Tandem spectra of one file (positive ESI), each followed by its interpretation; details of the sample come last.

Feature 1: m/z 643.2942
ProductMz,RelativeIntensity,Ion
643.294,100,C33H50NaO7P2+ precursor
123.040,13,C5H8NaO2+
209.076,9,C9H14NaO4+
137.055,8,
195.097,6,
325.164,5,
255.120,5,
323.149,5,
181.082,5,C8H14NaO3+
341.159,5,
251.125,4,
197.076,4,
198.081,4,
311.147,4,
237.110,3,
313.164,3,
343.172,3,
179.104,3,C9H16NaO2+
303.232,3,
279.122,3,
309.169,3,
189.050,3,
205.117,3,
309.129,3,
193.081,3,C9H14NaO3+
277.171,3,
263.158,2,
109.099,2,
180.074,2,
337.164,2,
179.069,2,
263.124,2,C13H20NaO4+
121.101,2,C9H13+
397.182,2,
210.086,2,
295.150,2,
Assignment: Likely formula C33H50O7P2 ([M+Na]+, ion C33H50NaO7P2+). Another ion of the same compound would help confirm this. Confidence 0.91. It comes off at 669 s.

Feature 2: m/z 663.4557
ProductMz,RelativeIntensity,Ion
495.267,100,C30H40O4P+
551.330,62,C34H48O4P+
439.203,52,C26H32O4P+
496.272,39,
607.392,39,C38H56O4P+ loss of C4H8
552.340,26,
123.038,23,
383.144,11,
497.267,11,
137.057,11,
341.159,10,
325.158,10,
440.211,10,
321.166,10,
197.074,9,
255.123,9,
663.457,9,C42H64O4P+ precursor
181.084,9,
209.078,9,
357.156,8,
191.067,8,
165.086,7,
191.027,7,
608.390,7,
363.190,7,
207.095,7,
441.208,7,
329.154,7,
661.364,6,
251.123,6,
281.100,6,
179.070,6,
413.189,6,
193.080,6,
293.136,6,
235.126,6,
Assignment: Tentative: Tris(2,4-di-tert-butylphenyl)phosphate (C42H63O4P, [M+H]+), CC(C)(C)c1ccc(OP(=O)(Oc2ccc(C(C)(C)C)cc2C(C)(C)C)Oc2ccc(C(C)(C)C)cc2C(C)(C)C)c(C(C)(C)C)c1, or a close isomer. It comes off at 824 s.

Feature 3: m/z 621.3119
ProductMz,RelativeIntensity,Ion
509.185,100,C25H35O7P2+
223.051,91,
279.115,70,
453.123,65,C21H27O7P2+
271.205,31,C19H27O+
297.127,19,C22H17O+
510.191,18,
454.126,18,
280.120,17,
215.141,17,C15H19O+
123.038,17,
241.061,16,C11H14O4P+
335.172,16,C12H33O6P2+
224.056,14,
565.249,13,C29H43O7P2+ loss of C4H8
397.063,13,
267.121,10,
193.081,9,
209.079,9,C11H13O4+
540.014,8,
159.076,8,
195.099,8,
321.031,8,
255.119,7,
323.151,7,C14H29O4P2+
511.193,7,
113.056,7,
566.251,7,
377.094,7,C15H23O7P2+
618.485,7,
137.054,6,
336.179,6,
621.311,6,C33H51O7P2+ precursor
165.049,6,
281.129,6,
124.080,6,
Assignment: Likely formula C33H50O7P2 ([M+H]+, ion C33H51O7P2+). Confidence 0.96. It comes off at 669 s.
Chance of each structure for C33H50O7P2 [M+H]+: 0.45 CC(C)(C)c1ccc(OP2OCC3(CO2)COP(=O)(Oc2ccc(C(C)(C)C)cc2C(C)(C)C)OC3)c(C(C)(C)C)c1; 0.55 something else

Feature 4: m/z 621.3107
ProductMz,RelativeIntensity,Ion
509.187,100,C25H35O7P2+
223.052,95,
279.115,67,
453.125,36,C21H27O7P2+
510.189,22,
215.140,20,
123.037,18,
271.202,17,
297.128,16,C22H17O+
335.178,15,
454.124,14,
565.247,14,C29H43O7P2+ loss of C4H8
224.056,12,
280.117,11,
241.061,9,C11H14O4P+
377.095,9,
397.061,8,C17H19O7P2+
147.118,8,
267.118,8,C21H15+
193.084,7,C11H13O3+
197.081,7,C10H13O4+
329.155,7,
137.055,7,
621.311,7,C33H51O7P2+ precursor
207.099,7,C12H15O3+
99.037,7,
216.146,6,
213.163,6,C16H21+
272.211,6,
191.065,6,
455.125,6,
195.100,6,C11H15O3+
148.122,6,
242.072,6,
298.139,6,
209.077,6,
Assignment: Likely formula C33H50O7P2 ([M+H]+, ion C33H51O7P2+). Confidence 0.95. It comes off at 668 s.
Chance of each structure for C33H50O7P2 [M+H]+: 0.45 CC(C)(C)c1ccc(OP2OCC3(CO2)COP(=O)(Oc2ccc(C(C)(C)C)cc2C(C)(C)C)OC3)c(C(C)(C)C)c1; 0.55 something else

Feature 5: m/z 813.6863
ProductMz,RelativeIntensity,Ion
184.072,100,C5H15NO4P+
181.081,12,
207.994,11,
605.548,9,
120.963,8,
185.073,8,
123.036,8,
137.057,7,
339.293,7,
237.108,6,
381.190,6,
138.061,6,
387.193,6,
209.078,5,
325.161,5,
403.193,5,
335.180,5,
123.078,5,
633.576,5,
121.060,5,C3H9N2O3+
Assignment: Lipid: SM 42:2;O2 (C47H93N2O6P, [M+H]+). It comes off at 574 s.

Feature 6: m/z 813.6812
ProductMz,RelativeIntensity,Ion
184.073,100,C5H15NO4P+
207.999,12,C5H7NO6P+
123.039,12,
185.075,12,
605.558,7,
629.534,7,C36H74N2O4P+
251.130,5,
381.194,5,
295.149,5,
631.573,5,
195.101,4,C11H15O3+
209.078,4,
104.100,4,
395.206,3,
163.070,3,
255.118,3,
Assignment: SM 42:2;O2, C47H93N2O6P, [M+H]+; sphingomyelin by its class-specific fragments. It comes off at 583 s.

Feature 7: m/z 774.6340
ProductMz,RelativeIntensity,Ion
184.072,100,C5H15NO4P+
185.075,12,
123.039,11,
209.070,6,
181.082,5,
137.056,5,
197.075,4,
193.085,4,C11H13O3+
251.121,4,
255.119,4,
237.115,4,
124.996,4,
267.124,3,
335.173,3,
411.240,3,
253.105,3,
153.049,3,
309.128,3,
223.095,3,
311.142,3,
325.144,3,
353.191,3,
347.181,3,
195.102,3,
179.101,3,
183.060,3,
383.165,3,
771.577,3,
426.224,2,
367.172,2,
253.142,2,
409.188,2,
137.132,2,
249.104,2,
339.127,2,
Assignment: ether phosphatidylcholine; PC O-36:1; C44H88NO7P; [M+H]+. Sum composition; the individual chains are not resolved. It comes off at 650 s.

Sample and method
Sample origin: Homo sapiens
Mass spectrometer: maXis
Extract: ethyl acetate and methanol
Clinical group: cystic fibrosis
Material: sputum
Method: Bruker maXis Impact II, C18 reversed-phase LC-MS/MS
Study: Longitudinal CF Sputum Samples
